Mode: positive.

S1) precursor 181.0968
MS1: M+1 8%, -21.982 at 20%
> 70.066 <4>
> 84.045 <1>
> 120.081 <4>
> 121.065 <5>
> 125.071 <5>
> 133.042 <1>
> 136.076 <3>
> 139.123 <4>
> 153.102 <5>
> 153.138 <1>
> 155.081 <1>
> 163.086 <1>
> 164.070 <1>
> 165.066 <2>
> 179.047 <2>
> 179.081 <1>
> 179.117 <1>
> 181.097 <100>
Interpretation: Ion formula C9H13N2O2+; adduct and structure open. (p = 0.99). It comes off at 178 s. Energy setting: 30.
Peak assignments: 70.066 C4H8N+ | 84.045 C4H6NO+ | 120.081 C8H10N+ | 121.065 C8H9O+ | 125.071 C6H9N2O+ | 136.076 C8H10NO+ | 153.102 C8H13N2O+ | 155.081 C7H11N2O2+ | 163.086 C9H11N2O+ | 164.070 C9H10NO2+ | 165.066 C8H9N2O2+ | 181.097 C9H13N2O2+ precursor

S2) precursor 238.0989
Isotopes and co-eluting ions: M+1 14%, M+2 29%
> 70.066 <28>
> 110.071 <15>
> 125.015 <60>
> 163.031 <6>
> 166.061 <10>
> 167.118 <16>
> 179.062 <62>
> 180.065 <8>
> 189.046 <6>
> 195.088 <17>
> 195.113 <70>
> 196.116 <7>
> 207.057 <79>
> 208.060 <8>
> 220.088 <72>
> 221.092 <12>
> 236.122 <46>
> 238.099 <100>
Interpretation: Ketamine, CNC1(c2ccccc2Cl)CCCCC1=O; C13H16ClNO, [M+H]+. No standard was run. (p = 0.94). It comes off at 180 s. Energy setting: 30.
Structure candidates for C13H16ClNO [M+H]+, most likely first: 0.94 Ketamine, CNC1(c2ccccc2Cl)CCCCC1=O | 0.06 none of these
Peak assignments: 70.066 C4H8N+ | 125.015 C7H6Cl+ chlorobenzyl | 163.031 C10H8Cl+ | 179.062 C11H12Cl+ | 189.046 C12H10Cl+ | 207.057 C12H12ClO+ | 220.088 C13H15ClN+ | 238.099 C13H17ClNO+ precursor

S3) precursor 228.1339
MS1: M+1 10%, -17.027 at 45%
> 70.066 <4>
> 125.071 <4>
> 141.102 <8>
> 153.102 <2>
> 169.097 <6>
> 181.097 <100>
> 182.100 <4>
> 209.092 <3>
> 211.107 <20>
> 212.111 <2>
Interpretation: Likely formula C10H14N2O3 ([M+NH4]+, ion C10H18N3O3+). (p = 0.88). It comes off at 185 s. Energy setting: 30.
Peak assignments: 70.066 C4H8N+ | 125.071 C6H9N2O+ | 141.102 C7H13N2O+ | 169.097 C8H13N2O2+ | 181.097 C9H13N2O2+ | 211.107 C10H15N2O3+

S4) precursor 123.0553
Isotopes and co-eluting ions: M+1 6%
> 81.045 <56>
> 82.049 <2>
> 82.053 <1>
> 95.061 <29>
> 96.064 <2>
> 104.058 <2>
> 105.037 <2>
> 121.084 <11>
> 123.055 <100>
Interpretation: Ion formula C6H7N2O+; adduct and structure open. (p = 1.00). It comes off at 171 s. Energy setting: 30.
Peak assignments: 81.045 C4H5N2+ | 95.061 C5H7N2+ | 123.055 C6H7N2O+ precursor

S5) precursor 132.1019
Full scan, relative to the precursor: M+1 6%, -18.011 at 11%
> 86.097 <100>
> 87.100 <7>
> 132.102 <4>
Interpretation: Likely formula C6H13NO2 ([M+H]+, ion C6H14NO2+). (p = 0.99). It comes off at 177 s. Energy setting: 30.
Structure candidates for C6H13NO2 [M+H]+, most likely first: 0.10 2-(propylamino)propanoic acid, CCCNC(C)C(=O)O | 0.09 Leucine, CC(C)CC(N)C(=O)O | 0.81 none of these
Peak assignments: 86.097 C5H12N+ | 132.102 C6H14NO2+ precursor

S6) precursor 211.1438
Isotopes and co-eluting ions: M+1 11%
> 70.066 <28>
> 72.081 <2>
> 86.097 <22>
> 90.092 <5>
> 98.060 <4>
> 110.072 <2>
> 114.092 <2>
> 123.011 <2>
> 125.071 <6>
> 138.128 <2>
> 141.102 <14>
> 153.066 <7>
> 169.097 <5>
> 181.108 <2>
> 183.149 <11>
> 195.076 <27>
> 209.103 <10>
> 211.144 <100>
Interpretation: Likely formula C11H18N2O2 ([M+H]+, ion C11H19N2O2+). Likely class: Carboxylic acids and derivatives. (p = 0.99). It comes off at 183 s. Energy setting: 30.
Peak assignments: 70.066 C4H8N+ | 72.081 C4H10N+ | 86.097 C5H12N+ | 90.092 C4H12NO+ | 98.060 C5H8NO+ | 114.092 C6H12NO+ | 125.071 C6H9N2O+ | 138.128 C9H16N+ | 141.102 C7H13N2O+ | 153.066 C7H9N2O2+ | 169.097 C8H13N2O2+ | 183.149 C10H19N2O+ | 211.144 C11H19N2O2+ precursor

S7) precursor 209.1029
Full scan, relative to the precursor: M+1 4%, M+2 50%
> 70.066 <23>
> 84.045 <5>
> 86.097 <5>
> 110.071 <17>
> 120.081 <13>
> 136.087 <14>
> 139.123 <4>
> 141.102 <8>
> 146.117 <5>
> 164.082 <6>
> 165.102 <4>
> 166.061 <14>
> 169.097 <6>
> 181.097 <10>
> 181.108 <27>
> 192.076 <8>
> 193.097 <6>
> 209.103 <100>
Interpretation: Ion formula C9H13N4O2+; adduct and structure open. (p = 0.99). It comes off at 190 s. Energy setting: 30.
Peak assignments: 70.066 C4H8N+ | 84.045 C4H6NO+ | 110.071 C5H8N3+ | 120.081 C8H10N+ | 136.087 C7H10N3+ | 141.102 C7H13N2O+ | 164.082 C8H10N3O+ | 166.061 C7H8N3O2+ | 169.097 C8H13N2O2+ | 181.108 C8H13N4O+ | 192.076 C9H10N3O2+ | 209.103 C9H13N4O2+ precursor

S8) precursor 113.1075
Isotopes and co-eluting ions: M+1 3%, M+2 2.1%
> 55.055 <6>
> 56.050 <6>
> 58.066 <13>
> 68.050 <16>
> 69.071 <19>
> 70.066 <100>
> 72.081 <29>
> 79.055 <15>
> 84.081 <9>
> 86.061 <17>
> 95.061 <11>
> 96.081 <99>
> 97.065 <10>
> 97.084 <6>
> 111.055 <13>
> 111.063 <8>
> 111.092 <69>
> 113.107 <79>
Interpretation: Ion formula C6H13N2+; adduct and structure open. May be an in-source fragment. (p = 0.98). It comes off at 189 s. Energy setting: 30.
Peak assignments: 55.055 C4H7+ | 56.050 C3H6N+ | 58.066 C3H8N+ | 68.050 C4H6N+ | 69.071 C5H9+ | 70.066 C4H8N+ | 72.081 C4H10N+ | 84.081 C5H10N+ | 96.081 C6H10N+ | 113.107 C6H13N2+ precursor

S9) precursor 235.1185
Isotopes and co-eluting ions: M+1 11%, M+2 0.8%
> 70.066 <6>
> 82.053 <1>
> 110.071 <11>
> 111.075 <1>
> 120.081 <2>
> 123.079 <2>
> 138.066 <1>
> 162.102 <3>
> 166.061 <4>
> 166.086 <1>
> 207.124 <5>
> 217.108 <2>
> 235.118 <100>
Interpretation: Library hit: Cyclo(his-pro); C11H14N4O2; [M+H]+; O=C1NC(Cc2cnc[nH]2)C(=O)N2CCCC12. It comes off at 190 s. Energy setting: 30.
Peak assignments: 70.066 C4H8N+ pyrrolinium (proline/pyrrolidine immonium) | 110.071 C5H8N3+ histidine immonium | 138.066 C6H8N3O+ | 162.102 C9H12N3+ | 166.061 C7H8N3O2+ | 207.124 C10H15N4O+ | 217.108 C11H13N4O+ | 235.118 C11H15N4O2+ precursor

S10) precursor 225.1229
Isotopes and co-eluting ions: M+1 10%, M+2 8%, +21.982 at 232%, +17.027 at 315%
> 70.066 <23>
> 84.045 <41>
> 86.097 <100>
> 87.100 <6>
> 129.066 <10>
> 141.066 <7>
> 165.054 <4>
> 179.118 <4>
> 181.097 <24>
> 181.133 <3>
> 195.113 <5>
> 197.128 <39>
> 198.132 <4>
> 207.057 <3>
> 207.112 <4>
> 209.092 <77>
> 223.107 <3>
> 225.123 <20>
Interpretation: Ion formula C11H17N2O3+; adduct and structure open. (p = 0.99). It comes off at 193 s. Energy setting: 30.
Peak assignments: 70.066 C4H8N+ | 84.045 C4H6NO+ | 86.097 C5H12N+ | 129.066 C5H9N2O2+ | 141.066 C6H9N2O2+ | 165.054 C9H9O3+ | 181.097 C9H13N2O2+ | 195.113 C10H15N2O2+ | 197.128 C10H17N2O2+ | 209.092 C10H13N2O3+ | 225.123 C11H17N2O3+ precursor

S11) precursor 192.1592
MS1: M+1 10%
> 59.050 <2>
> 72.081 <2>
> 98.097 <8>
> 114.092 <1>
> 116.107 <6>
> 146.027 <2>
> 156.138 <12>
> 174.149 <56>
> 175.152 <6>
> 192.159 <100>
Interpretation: Level 2: Triisopropanolamine | C9H21NO3 | [M+H]+ | CC(O)CN(CC(C)O)CC(C)O. It comes off at 176 s. Energy setting: 30.
Peak assignments: 59.050 C3H7O+ | 98.097 C6H12N+ | 114.092 C6H12NO+ | 116.107 C6H14NO+ | 156.138 C9H18NO+ | 174.149 C9H20NO2+ | 192.159 C9H22NO3+ precursor

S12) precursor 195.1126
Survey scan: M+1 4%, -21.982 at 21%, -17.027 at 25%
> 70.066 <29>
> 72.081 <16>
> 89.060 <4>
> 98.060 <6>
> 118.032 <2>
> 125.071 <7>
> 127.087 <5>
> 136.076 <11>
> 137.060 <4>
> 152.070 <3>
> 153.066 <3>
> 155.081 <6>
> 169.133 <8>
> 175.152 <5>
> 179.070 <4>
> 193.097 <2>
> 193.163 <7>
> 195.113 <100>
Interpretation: Likely formula C10H14N2O2 ([M+H]+, ion C10H15N2O2+). (p = 0.85). It comes off at 175 s. Energy setting: 30.
Structure candidates for C10H14N2O2 [M+H]+, most likely first: 0.14 O=C1C2CCCN2C(=O)C2CCCN12 | 0.05 C=CCC1NC(=O)C2CCCN2C1=O | 0.81 none of these
Peak assignments: 70.066 C4H8N+ | 72.081 C4H10N+ | 98.060 C5H8NO+ | 125.071 C6H9N2O+ | 127.087 C6H11N2O+ | 136.076 C8H10NO+ | 137.060 C8H9O2+ | 152.070 C8H10NO2+ | 153.066 C7H9N2O2+ | 155.081 C7H11N2O2+ | 195.113 C10H15N2O2+ precursor

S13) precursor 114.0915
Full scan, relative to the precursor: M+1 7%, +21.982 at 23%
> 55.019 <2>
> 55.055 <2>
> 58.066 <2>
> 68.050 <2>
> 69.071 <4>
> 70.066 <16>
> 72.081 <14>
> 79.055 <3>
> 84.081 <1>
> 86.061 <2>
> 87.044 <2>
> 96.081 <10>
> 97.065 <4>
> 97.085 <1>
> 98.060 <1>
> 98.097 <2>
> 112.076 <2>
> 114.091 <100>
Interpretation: Ion formula C6H12NO+; adduct and structure open. May be an in-source fragment. (p = 1.00). It comes off at 172 s. Energy setting: 30.
Peak assignments: 55.019 C3H3O+ | 55.055 C4H7+ | 58.066 C3H8N+ | 68.050 C4H6N+ | 69.071 C5H9+ | 70.066 C4H8N+ | 72.081 C4H10N+ | 79.055 C6H7+ | 84.081 C5H10N+ | 86.061 C4H8NO+ | 96.081 C6H10N+ | 97.065 C6H9O+ | 98.060 C5H8NO+ | 114.091 C6H12NO+ precursor

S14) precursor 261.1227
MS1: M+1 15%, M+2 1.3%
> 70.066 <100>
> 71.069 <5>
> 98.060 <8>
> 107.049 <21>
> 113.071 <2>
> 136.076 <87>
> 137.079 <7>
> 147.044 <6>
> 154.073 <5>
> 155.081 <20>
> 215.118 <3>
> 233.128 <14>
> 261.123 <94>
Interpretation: cyclo(tyrosyl-prolyl), C14H16N2O3, [M+H]+, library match (level 2). SMILES N1=C(O)C2CCCN2C(=O)C1Cc1ccc(O)cc1. It comes off at 191 s. Energy setting: 30.
Peak assignments: 70.066 C4H8N+ pyrrolinium (proline/pyrrolidine immonium) | 98.060 C5H8NO+ | 107.049 C7H7O+ hydroxybenzyl | 113.071 C5H9N2O+ | 136.076 C8H10NO+ tyrosine immonium | 147.044 C9H7O2+ | 155.081 C7H11N2O2+ (*C1N=C(O)C2CCCN2C1=O) | 233.128 C13H17N2O2+ | 261.123 C14H17N2O3+ precursor

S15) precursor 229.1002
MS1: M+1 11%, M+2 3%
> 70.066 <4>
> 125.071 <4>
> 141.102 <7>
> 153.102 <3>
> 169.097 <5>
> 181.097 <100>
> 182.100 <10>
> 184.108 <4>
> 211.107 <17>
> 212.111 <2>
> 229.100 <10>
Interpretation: Likely formula C10H16N2O2S ([M+H]+, ion C10H17N2O2S+). (p = 0.99). It comes off at 187 s. Energy setting: 30.
Structure candidates for C10H16N2O2S [M+H]+, most likely first: 0.31 cyclo(methionylpropyl), CSCCC1NC(=O)C2CCCN2C1=O | 0.69 none of these
Peak assignments: 125.071 C6H9N2O+ | 141.102 C7H13N2O+ | 169.097 C8H13N2O2+ | 181.097 C9H13N2O2+ | 229.100 C10H17N2O2S+ precursor

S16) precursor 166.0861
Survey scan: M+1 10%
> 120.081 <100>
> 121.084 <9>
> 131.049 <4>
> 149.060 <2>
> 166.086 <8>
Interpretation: Putatively Phenylalanine (C9H11NO2, [M+H]+): NC(Cc1ccccc1)C(=O)O. It comes off at 183 s. Energy setting: 30.
Peak assignments: 120.081 C8H10N+ | 131.049 C9H7O+ | 149.060 C9H9O2+ | 166.086 C9H12NO2+ precursor

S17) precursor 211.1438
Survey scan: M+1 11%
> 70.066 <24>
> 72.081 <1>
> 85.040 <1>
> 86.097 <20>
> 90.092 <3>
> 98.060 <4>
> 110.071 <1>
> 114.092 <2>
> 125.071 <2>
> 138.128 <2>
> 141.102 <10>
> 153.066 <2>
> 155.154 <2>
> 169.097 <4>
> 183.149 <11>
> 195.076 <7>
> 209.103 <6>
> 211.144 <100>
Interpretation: C11H18N2O2, [M+H]+: Cyclo(proline-leucine) or an isomer (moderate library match). CC(C)CC1NC(=O)C2CCCN2C1=O. It comes off at 171 s. Energy setting: 30.
Peak assignments: 70.066 C4H8N+ | 86.097 C5H12N+ | 98.060 C5H8NO+ | 114.092 C6H12NO+ | 138.128 C9H16N+ | 155.154 C9H19N2+ | 183.149 C10H19N2O+ | 211.144 C11H19N2O2+ precursor

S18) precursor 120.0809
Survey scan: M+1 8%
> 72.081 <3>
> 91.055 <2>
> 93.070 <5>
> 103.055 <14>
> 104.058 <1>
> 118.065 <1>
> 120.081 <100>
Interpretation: Ion formula C8H10N+; adduct and structure open. May be an in-source fragment. (p = 1.00). It comes off at 180 s. Energy setting: 30.
Peak assignments: 91.055 C7H7+ | 93.070 C7H9+ | 103.055 C8H7+ | 120.081 C8H10N+ precursor

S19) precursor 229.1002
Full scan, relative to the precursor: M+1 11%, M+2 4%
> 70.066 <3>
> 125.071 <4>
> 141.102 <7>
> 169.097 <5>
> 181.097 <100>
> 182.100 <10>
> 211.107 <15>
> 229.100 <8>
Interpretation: Likely formula C10H16N2O2S ([M+H]+, ion C10H17N2O2S+). (p = 0.99). It comes off at 175 s. Energy setting: 30.
Structure candidates for C10H16N2O2S [M+H]+, most likely first: 0.31 cyclo(methionylpropyl), CSCCC1NC(=O)C2CCCN2C1=O | 0.69 none of these
Peak assignments: 125.071 C6H9N2O+ | 141.102 C7H13N2O+ | 169.097 C8H13N2O2+ | 181.097 C9H13N2O2+ | 229.100 C10H17N2O2S+ precursor

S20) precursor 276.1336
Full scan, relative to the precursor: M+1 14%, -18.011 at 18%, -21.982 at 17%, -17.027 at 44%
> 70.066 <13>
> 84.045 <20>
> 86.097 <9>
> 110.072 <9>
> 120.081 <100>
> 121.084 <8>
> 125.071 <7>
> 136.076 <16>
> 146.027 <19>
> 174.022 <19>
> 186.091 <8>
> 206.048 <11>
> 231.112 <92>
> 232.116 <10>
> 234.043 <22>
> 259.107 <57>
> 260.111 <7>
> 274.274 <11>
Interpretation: Best ion formula, uncertain: C14H18N3O3+. (p = 0.79). It comes off at 182 s. Energy setting: 30.
Peak assignments: 70.066 C4H8N+ | 84.045 C4H6NO+ | 86.097 C5H12N+ | 110.072 C5H8N3+ | 120.081 C8H10N+ | 125.071 C6H9N2O+ | 136.076 C8H10NO+ | 186.091 C12H12NO+ | 231.112 C13H15N2O2+ | 259.107 C14H15N2O3+

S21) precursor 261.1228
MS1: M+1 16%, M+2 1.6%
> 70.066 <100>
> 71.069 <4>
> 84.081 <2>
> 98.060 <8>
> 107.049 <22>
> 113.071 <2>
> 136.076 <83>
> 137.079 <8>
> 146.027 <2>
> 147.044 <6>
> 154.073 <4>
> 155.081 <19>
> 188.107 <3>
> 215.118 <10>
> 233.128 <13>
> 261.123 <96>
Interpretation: Level 2: cyclo(tyrosyl-prolyl) | C14H16N2O3 | [M+H]+ | O=C1C(Cc2ccc(O)cc2)N=C(O)C2CCCN12. It comes off at 180 s. Energy setting: 30.
Peak assignments: 70.066 C4H8N+ pyrrolinium (proline/pyrrolidine immonium) | 98.060 C5H8NO+ | 107.049 C7H7O+ hydroxybenzyl | 113.071 C5H9N2O+ | 136.076 C8H10NO+ tyrosine immonium | 147.044 C9H7O2+ | 155.081 C7H11N2O2+ (*C1N=C(O)C2CCCN2C1=O) | 188.107 C12H14NO+ | 233.128 C13H17N2O2+ | 261.123 C14H17N2O3+ precursor

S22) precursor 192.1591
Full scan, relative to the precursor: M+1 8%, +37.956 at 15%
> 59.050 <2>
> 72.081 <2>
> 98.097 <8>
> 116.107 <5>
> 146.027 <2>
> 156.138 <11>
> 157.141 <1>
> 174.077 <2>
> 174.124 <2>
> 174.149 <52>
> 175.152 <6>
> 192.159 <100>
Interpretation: Triisopropanolamine, C9H21NO3, [M+H]+, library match (level 2). SMILES OC(C)CN(CC(C)O)CC(C)O. It comes off at 187 s. Energy setting: 30.
Peak assignments: 59.050 C3H7O+ | 98.097 C6H12N+ | 116.107 C6H14NO+ | 156.138 C9H18NO+ | 174.149 C9H20NO2+ | 192.159 C9H22NO3+ precursor

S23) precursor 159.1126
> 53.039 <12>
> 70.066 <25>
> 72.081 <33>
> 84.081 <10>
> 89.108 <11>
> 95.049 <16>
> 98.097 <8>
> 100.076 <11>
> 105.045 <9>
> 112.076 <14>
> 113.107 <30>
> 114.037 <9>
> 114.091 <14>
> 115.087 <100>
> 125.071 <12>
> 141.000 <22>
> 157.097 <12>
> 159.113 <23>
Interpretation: Likely formula C7H14N2O2 ([M+H]+, ion C7H15N2O2+). (p = 0.94). It comes off at 188 s. Energy setting: 30.
Peak assignments: 53.039 C4H5+ | 70.066 C4H8N+ | 72.081 C4H10N+ | 84.081 C5H10N+ | 89.108 C4H13N2+ | 95.049 C6H7O+ | 98.097 C6H12N+ | 100.076 C5H10NO+ | 112.076 C6H10NO+ | 113.107 C6H13N2+ | 114.091 C6H12NO+ | 115.087 C5H11N2O+ | 125.071 C6H9N2O+ | 159.113 C7H15N2O2+ precursor

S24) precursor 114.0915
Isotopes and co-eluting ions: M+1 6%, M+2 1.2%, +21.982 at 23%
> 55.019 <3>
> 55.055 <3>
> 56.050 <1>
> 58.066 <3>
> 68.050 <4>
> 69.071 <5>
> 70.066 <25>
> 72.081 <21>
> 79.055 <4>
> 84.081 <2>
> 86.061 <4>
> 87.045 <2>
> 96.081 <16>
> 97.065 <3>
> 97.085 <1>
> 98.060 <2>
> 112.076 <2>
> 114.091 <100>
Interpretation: Ion formula C6H12NO+; adduct and structure open. (p = 1.00). It comes off at 183 s. Energy setting: 30.
Peak assignments: 55.019 C3H3O+ | 55.055 C4H7+ | 56.050 C3H6N+ | 58.066 C3H8N+ | 68.050 C4H6N+ | 69.071 C5H9+ | 70.066 C4H8N+ | 72.081 C4H10N+ | 79.055 C6H7+ | 84.081 C5H10N+ | 86.061 C4H8NO+ | 96.081 C6H10N+ | 97.065 C6H9O+ | 98.060 C5H8NO+ | 114.091 C6H12NO+ precursor

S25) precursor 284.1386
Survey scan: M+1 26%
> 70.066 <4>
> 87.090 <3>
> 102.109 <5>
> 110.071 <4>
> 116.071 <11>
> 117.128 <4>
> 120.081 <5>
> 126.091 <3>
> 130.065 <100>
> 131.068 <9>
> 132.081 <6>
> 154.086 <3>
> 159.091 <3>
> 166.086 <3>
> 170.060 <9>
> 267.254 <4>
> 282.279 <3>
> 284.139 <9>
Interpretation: [M+H]+ of C16H17N3O2. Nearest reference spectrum cyclo(L-Trp-L-Pro), O=C1NC(Cc2c[nH]c3ccccc23)C(=O)N2CCCC12; the fit is partial, so an isomer is as likely. It comes off at 193 s. Energy setting: 30.
Peak assignments: 130.065 C9H8N+ | 132.081 C9H10N+ | 159.091 C10H11N2+ | 170.060 C11H8NO+ | 284.139 C16H18N3O2+ precursor

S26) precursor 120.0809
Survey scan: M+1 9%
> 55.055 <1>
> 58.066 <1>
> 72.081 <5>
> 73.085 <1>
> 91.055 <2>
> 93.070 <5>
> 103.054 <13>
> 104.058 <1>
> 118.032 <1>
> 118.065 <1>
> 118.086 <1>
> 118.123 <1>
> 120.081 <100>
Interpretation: Ion formula C8H10N+; adduct and structure open. May be an in-source fragment. (p = 0.96). It comes off at 191 s. Energy setting: 30.
Peak assignments: 55.055 C4H7+ | 91.055 C7H7+ | 93.070 C7H9+ | 103.054 C8H7+ | 120.081 C8H10N+ precursor

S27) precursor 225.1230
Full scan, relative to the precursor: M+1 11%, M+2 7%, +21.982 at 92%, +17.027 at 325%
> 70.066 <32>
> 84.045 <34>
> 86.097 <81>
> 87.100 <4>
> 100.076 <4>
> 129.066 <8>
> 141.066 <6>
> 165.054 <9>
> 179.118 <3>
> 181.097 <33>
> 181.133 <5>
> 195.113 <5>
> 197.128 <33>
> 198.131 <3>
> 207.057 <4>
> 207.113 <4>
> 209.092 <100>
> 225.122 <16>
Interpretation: Likely formula C11H16N2O3 ([M+H]+, ion C11H17N2O3+). (p = 0.82). It comes off at 182 s. Energy setting: 30.
Peak assignments: 70.066 C4H8N+ | 84.045 C4H6NO+ | 86.097 C5H12N+ | 129.066 C5H9N2O2+ | 141.066 C6H9N2O2+ | 165.054 C9H9O3+ | 181.097 C9H13N2O2+ | 181.133 C10H17N2O+ | 195.113 C10H15N2O2+ | 197.128 C10H17N2O2+ | 207.113 C11H15N2O2+ | 209.092 C10H13N2O3+ | 225.122 C11H17N2O3+ precursor

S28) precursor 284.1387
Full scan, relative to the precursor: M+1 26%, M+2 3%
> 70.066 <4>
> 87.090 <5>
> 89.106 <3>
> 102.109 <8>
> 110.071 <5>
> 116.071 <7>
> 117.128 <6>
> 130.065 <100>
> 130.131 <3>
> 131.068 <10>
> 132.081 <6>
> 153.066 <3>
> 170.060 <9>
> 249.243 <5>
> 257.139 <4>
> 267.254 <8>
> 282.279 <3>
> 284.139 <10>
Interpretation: [M+H]+ of C16H17N3O2. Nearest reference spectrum cyclo(L-Trp-L-Pro), O=C1NC(Cc2c[nH]c3ccccc23)C(=O)N2CCCC12; the fit is partial, so an isomer is as likely. It comes off at 181 s. Energy setting: 30.
Peak assignments: 130.065 C9H8N+ | 132.081 C9H10N+ | 153.066 C7H9N2O2+ | 170.060 C11H8NO+ | 284.139 C16H18N3O2+ precursor

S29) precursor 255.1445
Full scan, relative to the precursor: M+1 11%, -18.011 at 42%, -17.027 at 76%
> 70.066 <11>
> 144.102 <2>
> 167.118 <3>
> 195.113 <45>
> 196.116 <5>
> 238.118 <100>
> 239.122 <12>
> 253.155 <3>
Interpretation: Likely formula C11H18N4O3 ([M+H]+, ion C11H19N4O3+). (p = 0.77). It comes off at 192 s. Energy setting: 30.
Structure candidates for C11H18N4O3 [M+H]+, most likely first: 0.22 NC(=O)NCCCC1NC(=O)C2CCCN2C1=O (in silico) | 0.78 none of these
Peak assignments: 70.066 C4H8N+ | 195.113 C10H15N2O2+ | 238.118 C11H16N3O3+

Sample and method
Organism or sample type: Mus musculus gut microbiota
Mass spectrometer: Thermo Q Exactive Orbitrap
Treatment: 13C-cellulose
Method: HILIC positive mode
Time: 24 h
Material: culture medium of fecal microbiota
Dose: 4 g/L
This injection: matrix: Media
Project: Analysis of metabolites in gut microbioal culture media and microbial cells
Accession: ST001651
